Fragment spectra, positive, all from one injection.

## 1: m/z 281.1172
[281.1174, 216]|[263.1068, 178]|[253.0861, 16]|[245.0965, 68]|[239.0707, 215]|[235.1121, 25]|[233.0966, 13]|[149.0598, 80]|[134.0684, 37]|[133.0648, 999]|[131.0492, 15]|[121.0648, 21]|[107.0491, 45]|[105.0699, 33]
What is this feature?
Ion formula C18H17O3+; adduct and structure open. Likely class: Furanoid lignans. It comes off at 4.2 min.
Peak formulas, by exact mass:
- 107.0491 = C7H7O+
- 133.0648 = C9H9O+
- 149.0598 = C9H9O2+
- 239.0707 = C15H11O3+ (C3H6 lost)
- 245.0965 = C18H13O+ (2 H2O lost)
- 263.1068 = C18H15O2+ (H2O lost)
- 281.1174 = C18H17O3+ (precursor)

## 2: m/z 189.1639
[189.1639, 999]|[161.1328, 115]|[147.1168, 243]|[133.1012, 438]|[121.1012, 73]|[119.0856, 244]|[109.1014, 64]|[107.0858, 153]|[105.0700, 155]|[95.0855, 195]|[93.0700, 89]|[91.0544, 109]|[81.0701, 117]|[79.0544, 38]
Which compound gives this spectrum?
Ion formula C14H21+; adduct and structure open. It comes off at 3.9 min.
Peak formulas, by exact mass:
- 79.0544 = C6H7+
- 81.0701 = C6H9+
- 91.0544 = C7H7+ (C7H14 lost)
- 93.0700 = C7H9+ (C7H12 lost)
- 95.0855 = C7H11+ (C7H10 lost)
- 105.0700 = C8H9+ (C6H12 lost)
- 107.0858 = C8H11+ (C6H10 lost)
- 109.1014 = C8H13+ (C6H8 lost)
- 119.0856 = C9H11+ (C5H10 lost)
- 121.1012 = C9H13+ (C5H8 lost)
- 133.1012 = C10H13+ (C4H8 lost)
- 147.1168 = C11H15+ (C3H6 lost)
- 161.1328 = C12H17+ (C2H4 lost)
- 189.1639 = C14H21+ (precursor)

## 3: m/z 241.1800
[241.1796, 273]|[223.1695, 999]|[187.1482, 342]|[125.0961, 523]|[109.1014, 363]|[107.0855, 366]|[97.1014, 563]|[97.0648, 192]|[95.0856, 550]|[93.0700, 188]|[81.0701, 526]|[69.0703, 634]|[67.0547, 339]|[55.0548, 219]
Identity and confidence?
Level 3: related to FA 18:2;O, with -C4H8 (-56.0626 Da). Formula C14H24O3, [M+H]+. Reads as C4H8 fewer (shorter chain). The formula is firmer than the structure. It comes off at 4.0 min.
Peak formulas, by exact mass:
- 55.0548 = C4H7+
- 67.0547 = C5H7+
- 69.0703 = C5H9+
- 81.0701 = C6H9+
- 93.0700 = C7H9+
- 95.0856 = C7H11+
- 97.0648 = C6H9O+
- 97.1014 = C7H13+
- 107.0855 = C8H11+
- 109.1014 = C8H13+
- 125.0961 = C8H13O+
- 187.1482 = C14H19+ (3 H2O lost)
- 223.1695 = C14H23O2+ (H2O lost)
- 241.1796 = C14H25O3+ (precursor)

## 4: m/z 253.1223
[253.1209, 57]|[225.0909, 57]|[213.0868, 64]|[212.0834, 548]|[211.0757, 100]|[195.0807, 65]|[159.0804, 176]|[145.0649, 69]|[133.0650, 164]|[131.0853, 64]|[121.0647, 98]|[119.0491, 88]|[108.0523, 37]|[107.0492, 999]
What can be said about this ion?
Ion formula C17H17O2+; adduct and structure open. It comes off at 4.4 min.
Peak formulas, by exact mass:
- 107.0492 = C7H7O+
- 119.0491 = C8H7O+
- 121.0647 = C8H9O+
- 131.0853 = C10H11+
- 133.0650 = C9H9O+
- 145.0649 = C10H9O+
- 159.0804 = C11H11O+ (C6H6O lost)
- 195.0807 = C14H11O+ (C3H6O lost)
- 211.0757 = C14H11O2+ (C3H6 lost)
- 212.0834 = C14H12O2+•
- 225.0909 = C15H13O2+ (C2H4 lost)
- 253.1209 = C17H17O2+ (precursor)

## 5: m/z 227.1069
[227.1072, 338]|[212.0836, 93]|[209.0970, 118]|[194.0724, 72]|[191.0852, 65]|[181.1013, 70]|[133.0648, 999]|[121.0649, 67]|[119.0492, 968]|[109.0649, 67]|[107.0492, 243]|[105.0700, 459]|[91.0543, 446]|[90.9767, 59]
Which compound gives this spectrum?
Likely formula C15H14O2 ([M+H]+, ion C15H15O2+). Likely class: Stilbenes. It comes off at 3.9 min.
Peak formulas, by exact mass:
- 91.0543 = C7H7+
- 105.0700 = C8H9+
- 107.0492 = C7H7O+
- 109.0649 = C7H9O+
- 119.0492 = C8H7O+
- 121.0649 = C8H9O+
- 133.0648 = C9H9O+ (C6H6O lost)
- 181.1013 = C14H13+ (CH2O2 lost)
- 191.0852 = C15H11+ (2 H2O lost)
- 209.0970 = C15H13O+ (H2O lost)
- 227.1072 = C15H15O2+ (precursor)

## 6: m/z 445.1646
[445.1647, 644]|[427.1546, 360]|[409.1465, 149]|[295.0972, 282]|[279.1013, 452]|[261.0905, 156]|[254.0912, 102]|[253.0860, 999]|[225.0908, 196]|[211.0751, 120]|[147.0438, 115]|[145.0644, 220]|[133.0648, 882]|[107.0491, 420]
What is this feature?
Likely formula C27H24O6 ([M+H]+, ion C27H25O6+). It comes off at 4.2 min.
Peak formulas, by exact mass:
- 107.0491 = C7H7O+
- 133.0648 = C9H9O+
- 145.0644 = C10H9O+
- 147.0438 = C9H7O2+
- 211.0751 = C14H11O2+
- 225.0908 = C15H13O2+
- 253.0860 = C16H13O3+
- 261.0905 = C18H13O2+
- 279.1013 = C18H15O3+
- 295.0972 = C18H15O4+
- 427.1546 = C27H23O5+ (H2O lost)
- 445.1647 = C27H25O6+ (precursor)

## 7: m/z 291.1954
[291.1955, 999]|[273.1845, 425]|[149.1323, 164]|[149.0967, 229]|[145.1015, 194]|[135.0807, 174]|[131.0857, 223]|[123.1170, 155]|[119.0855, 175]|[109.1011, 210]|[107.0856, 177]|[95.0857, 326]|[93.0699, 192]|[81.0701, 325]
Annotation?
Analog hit: FA 18:3;O2 | [M+H-H2O]+ | delta -2.0157 | -H2. Ion formula C18H27O3+. The link is tentative. It comes off at 3.9 min.
Peak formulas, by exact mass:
- 81.0701 = C6H9+
- 93.0699 = C7H9+
- 95.0857 = C7H11+
- 107.0856 = C8H11+
- 109.1011 = C8H13+
- 119.0855 = C9H11+
- 123.1170 = C9H15+
- 131.0857 = C10H11+
- 135.0807 = C9H11O+
- 145.1015 = C11H13+
- 149.0967 = C10H13O+
- 273.1845 = C18H25O2+ (H2O lost)
- 291.1955 = C18H27O3+ (precursor)

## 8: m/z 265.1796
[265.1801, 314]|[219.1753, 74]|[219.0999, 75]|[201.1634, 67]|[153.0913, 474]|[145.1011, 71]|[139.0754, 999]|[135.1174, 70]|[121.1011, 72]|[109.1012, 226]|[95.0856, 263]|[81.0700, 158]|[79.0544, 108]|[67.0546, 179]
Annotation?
Ion formula C16H25O3+; adduct and structure open. It comes off at 4.6 min.
Peak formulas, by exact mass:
- 67.0546 = C5H7+
- 79.0544 = C6H7+
- 81.0700 = C6H9+
- 95.0856 = C7H11+
- 109.1012 = C8H13+
- 121.1011 = C9H13+
- 135.1174 = C10H15+
- 139.0754 = C8H11O2+
- 145.1011 = C11H13+
- 153.0913 = C9H13O2+
- 201.1634 = C15H21+ (CH2O2 + H2O lost)
- 219.1753 = C15H23O+ (CH2O2 lost)
- 265.1801 = C16H25O3+ (precursor)

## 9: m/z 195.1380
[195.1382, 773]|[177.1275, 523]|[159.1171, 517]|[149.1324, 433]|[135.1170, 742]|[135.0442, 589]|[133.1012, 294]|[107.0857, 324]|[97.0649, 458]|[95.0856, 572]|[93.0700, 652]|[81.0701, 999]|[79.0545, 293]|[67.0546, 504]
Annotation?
Ion formula C12H19O2+; adduct and structure open. It comes off at 4.5 min.
Peak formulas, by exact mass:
- 67.0546 = C5H7+
- 79.0545 = C6H7+
- 81.0701 = C6H9+
- 93.0700 = C7H9+
- 95.0856 = C7H11+
- 97.0649 = C6H9O+ (C6H10O lost)
- 107.0857 = C8H11+ (C4H8O2 lost)
- 133.1012 = C10H13+ (C2H6O2 lost)
- 135.1170 = C10H15+ (C2H4O2 lost)
- 149.1324 = C11H17+ (CH2O2 lost)
- 159.1171 = C12H15+ (2 H2O lost)
- 177.1275 = C12H17O+ (H2O lost)
- 195.1382 = C12H19O2+ (precursor)

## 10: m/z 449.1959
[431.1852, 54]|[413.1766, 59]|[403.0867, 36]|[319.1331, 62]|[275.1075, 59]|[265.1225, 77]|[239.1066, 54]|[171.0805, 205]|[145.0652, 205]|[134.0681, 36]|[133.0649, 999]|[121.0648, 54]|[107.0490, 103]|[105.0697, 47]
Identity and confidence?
Ion formula C27H29O6+; adduct and structure open. It comes off at 4.1 min.
Peak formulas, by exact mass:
- 105.0697 = C8H9+
- 107.0490 = C7H7O+
- 121.0648 = C8H9O+
- 133.0649 = C9H9O+
- 145.0652 = C10H9O+
- 171.0805 = C12H11O+
- 239.1066 = C16H15O2+
- 265.1225 = C18H17O2+
- 275.1075 = C19H15O2+
- 319.1331 = C21H19O3+
- 431.1852 = C27H27O5+ (H2O lost)

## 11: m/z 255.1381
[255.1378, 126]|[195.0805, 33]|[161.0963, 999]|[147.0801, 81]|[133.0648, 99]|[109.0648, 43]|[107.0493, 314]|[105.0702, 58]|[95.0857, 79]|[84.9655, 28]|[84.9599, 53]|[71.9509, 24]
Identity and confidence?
Ion formula C17H19O2+; adduct and structure open. It comes off at 4.2 min.
Peak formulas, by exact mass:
- 95.0857 = C7H11+
- 105.0702 = C8H9+
- 107.0493 = C7H7O+
- 109.0648 = C7H9O+
- 133.0648 = C9H9O+
- 147.0801 = C10H11O+
- 161.0963 = C11H13O+ (C6H6O lost)
- 255.1378 = C17H19O2+ (precursor)

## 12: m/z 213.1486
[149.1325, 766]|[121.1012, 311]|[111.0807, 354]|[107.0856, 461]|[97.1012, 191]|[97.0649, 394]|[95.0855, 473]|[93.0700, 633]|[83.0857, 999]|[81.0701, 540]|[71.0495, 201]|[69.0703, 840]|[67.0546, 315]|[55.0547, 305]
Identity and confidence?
[M+H-H2O]+ of Dodecanedioic acid (C12H22O4); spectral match. C(CCCCCCC(=O)O)CCCC(=O)O Chain isomers are possible. Class: Lipids and lipid-like molecules > Fatty Acyls. It comes off at 4.5 min.
Peak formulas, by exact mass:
- 55.0547 = C4H7+
- 67.0546 = C5H7+
- 69.0703 = C5H9+
- 71.0495 = C4H7O+
- 81.0701 = C6H9+
- 83.0857 = C6H11+
- 93.0700 = C7H9+
- 95.0855 = C7H11+
- 97.0649 = C6H9O+
- 97.1012 = C7H13+
- 107.0856 = C8H11+
- 111.0807 = C7H11O+
- 121.1012 = C9H13+ (C3H8O3 lost)
- 149.1325 = C11H17+ (CH2O2 + H2O lost)

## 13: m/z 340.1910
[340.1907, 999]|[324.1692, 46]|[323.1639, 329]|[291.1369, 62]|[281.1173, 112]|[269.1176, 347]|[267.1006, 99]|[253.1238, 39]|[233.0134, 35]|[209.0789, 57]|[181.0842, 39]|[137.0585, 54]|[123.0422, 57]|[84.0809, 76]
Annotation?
Ion formula C21H26NO3+; adduct and structure open. It comes off at 4.3 min.
Peak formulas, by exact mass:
- 84.0809 = C5H10N+
- 269.1176 = C17H17O3+ (C4H9N lost)
- 281.1173 = C18H17O3+ (C3H9N lost)
- 323.1639 = C21H23O3+ (NH3 lost)
- 340.1907 = C21H26NO3+ (precursor)

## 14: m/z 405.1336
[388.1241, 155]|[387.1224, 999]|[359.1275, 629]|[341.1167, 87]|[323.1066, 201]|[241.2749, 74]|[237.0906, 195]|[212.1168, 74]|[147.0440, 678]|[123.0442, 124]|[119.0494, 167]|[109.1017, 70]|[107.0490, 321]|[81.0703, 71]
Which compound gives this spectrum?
Ion formula C24H21O6+; adduct and structure open. It comes off at 3.8 min.
Peak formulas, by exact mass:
- 81.0703 = C6H9+
- 107.0490 = C7H7O+
- 109.1017 = C8H13+
- 119.0494 = C8H7O+
- 123.0442 = C7H7O2+
- 147.0440 = C9H7O2+
- 237.0906 = C16H13O2+
- 323.1066 = C23H15O2+ (CH6O4 lost)
- 341.1167 = C23H17O3+ (CH2O2 + H2O lost)
- 359.1275 = C23H19O4+ (CH2O2 lost)
- 387.1224 = C24H19O5+ (H2O lost)

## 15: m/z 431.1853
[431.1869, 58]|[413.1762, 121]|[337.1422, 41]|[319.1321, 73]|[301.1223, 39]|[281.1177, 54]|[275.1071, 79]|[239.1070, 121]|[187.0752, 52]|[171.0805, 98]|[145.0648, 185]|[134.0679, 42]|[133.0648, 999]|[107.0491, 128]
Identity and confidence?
Ion formula C27H27O5+; adduct and structure open. It comes off at 4.1 min.
Peak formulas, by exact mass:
- 107.0491 = C7H7O+
- 133.0648 = C9H9O+
- 145.0648 = C10H9O+
- 171.0805 = C12H11O+
- 187.0752 = C12H11O2+
- 239.1070 = C16H15O2+
- 275.1071 = C19H15O2+
- 281.1177 = C18H17O3+
- 413.1762 = C27H25O4+ (H2O lost)
- 431.1869 = C27H27O5+ (precursor)

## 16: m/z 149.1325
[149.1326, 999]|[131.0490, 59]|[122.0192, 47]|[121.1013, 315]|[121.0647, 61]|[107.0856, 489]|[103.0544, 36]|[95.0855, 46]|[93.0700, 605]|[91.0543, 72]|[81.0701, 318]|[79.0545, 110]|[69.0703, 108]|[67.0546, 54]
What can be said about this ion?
Ion formula C11H17+; adduct and structure open. It comes off at 4.2 min.
Peak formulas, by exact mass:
- 67.0546 = C5H7+ (C6H10 lost)
- 69.0703 = C5H9+ (C6H8 lost)
- 79.0545 = C6H7+ (C5H10 lost)
- 81.0701 = C6H9+ (C5H8 lost)
- 91.0543 = C7H7+ (C4H10 lost)
- 93.0700 = C7H9+ (C4H8 lost)
- 95.0855 = C7H11+ (C4H6 lost)
- 107.0856 = C8H11+ (C3H6 lost)
- 121.1013 = C9H13+ (C2H4 lost)
- 149.1326 = C11H17+ (precursor)

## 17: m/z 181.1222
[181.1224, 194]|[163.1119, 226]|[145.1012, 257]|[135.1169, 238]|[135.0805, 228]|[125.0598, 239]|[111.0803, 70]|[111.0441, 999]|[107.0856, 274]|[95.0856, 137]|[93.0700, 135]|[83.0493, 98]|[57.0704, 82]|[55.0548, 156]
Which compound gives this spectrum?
Likely formula C11H16O2 ([M+H]+, ion C11H17O2+). It comes off at 4.5 min.
Peak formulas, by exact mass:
- 55.0548 = C4H7+
- 57.0704 = C4H9+
- 83.0493 = C5H7O+ (C6H10O lost)
- 93.0700 = C7H9+ (C4H8O2 lost)
- 95.0856 = C7H11+ (C4H6O2 lost)
- 107.0856 = C8H11+ (C3H6O2 lost)
- 111.0441 = C6H7O2+ (C5H10 lost)
- 111.0803 = C7H11O+ (C4H6O lost)
- 125.0598 = C7H9O2+ (C4H8 lost)
- 135.0805 = C9H11O+ (C2H6O lost)
- 135.1169 = C10H15+ (CH2O2 lost)
- 145.1012 = C11H13+ (2 H2O lost)
- 163.1119 = C11H15O+ (H2O lost)
- 181.1224 = C11H17O2+ (precursor)

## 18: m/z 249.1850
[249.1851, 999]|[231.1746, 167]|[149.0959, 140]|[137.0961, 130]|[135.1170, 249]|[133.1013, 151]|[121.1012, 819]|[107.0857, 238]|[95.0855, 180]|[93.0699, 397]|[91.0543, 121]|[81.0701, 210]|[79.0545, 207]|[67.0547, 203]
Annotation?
Ion formula C16H25O2+; adduct and structure open. It comes off at 4.4 min.
Peak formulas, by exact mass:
- 67.0547 = C5H7+
- 79.0545 = C6H7+
- 81.0701 = C6H9+
- 91.0543 = C7H7+
- 93.0699 = C7H9+
- 95.0855 = C7H11+
- 107.0857 = C8H11+
- 121.1012 = C9H13+
- 133.1013 = C10H13+
- 135.1170 = C10H15+
- 137.0961 = C9H13O+
- 149.0959 = C10H13O+
- 231.1746 = C16H23O+ (H2O lost)
- 249.1851 = C16H25O2+ (precursor)

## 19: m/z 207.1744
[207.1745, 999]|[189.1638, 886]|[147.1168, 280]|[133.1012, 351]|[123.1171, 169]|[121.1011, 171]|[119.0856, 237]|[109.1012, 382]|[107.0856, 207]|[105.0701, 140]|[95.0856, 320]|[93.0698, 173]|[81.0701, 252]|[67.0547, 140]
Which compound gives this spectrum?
Ion formula C14H23O+; adduct and structure open. It comes off at 3.9 min.
Peak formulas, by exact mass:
- 67.0547 = C5H7+
- 81.0701 = C6H9+
- 93.0698 = C7H9+
- 95.0856 = C7H11+
- 105.0701 = C8H9+
- 107.0856 = C8H11+
- 109.1012 = C8H13+ (C6H10O lost)
- 119.0856 = C9H11+ (C5H12O lost)
- 121.1011 = C9H13+ (C5H10O lost)
- 123.1171 = C9H15+ (C5H8O lost)
- 133.1012 = C10H13+ (C4H10O lost)
- 147.1168 = C11H15+ (C3H8O lost)
- 189.1638 = C14H21+ (H2O lost)
- 207.1745 = C14H23O+ (precursor)

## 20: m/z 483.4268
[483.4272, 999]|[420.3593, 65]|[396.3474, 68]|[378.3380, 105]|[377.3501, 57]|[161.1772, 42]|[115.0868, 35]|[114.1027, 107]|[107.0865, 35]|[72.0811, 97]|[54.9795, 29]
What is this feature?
Likely formula C27H54N4O3 ([M+H]+, ion C27H55N4O3+). It comes off at 4.7 min.
Candidates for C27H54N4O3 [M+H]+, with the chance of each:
- N=C(N)NCCCCNC(=O)CCCCCCCCCCCCCCCCCCCCC(=O)O (in silico) (13%)
- CN(C)C(=N)NCCCCNC(=O)CCCCCCCCCCCCCCCCCCC(=O)O (in silico) (8%)
- something else (79%)
Peak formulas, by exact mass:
- 72.0811 = C4H10N+
- 107.0865 = C8H11+
- 114.1027 = C5H12N3+
- 115.0868 = C5H11N2O+
- 161.1772 = C7H21N4+
- 378.3380 = C24H44NO2+
- 396.3474 = C24H46NO3+ (C3H9N3 lost)
- 420.3593 = C25H46N3O2+ (C2H9NO lost)
- 483.4272 = C27H55N4O3+ (precursor)

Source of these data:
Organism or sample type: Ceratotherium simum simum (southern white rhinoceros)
MS platform: Q Exactive
Run details: sex: male; health: healthy; material: feces; extract: methanol-water (1:1); method: C18 reverse phase, positive ESI, Q Exactive
Study: SD Zoo - Rhino fecal samples 2019
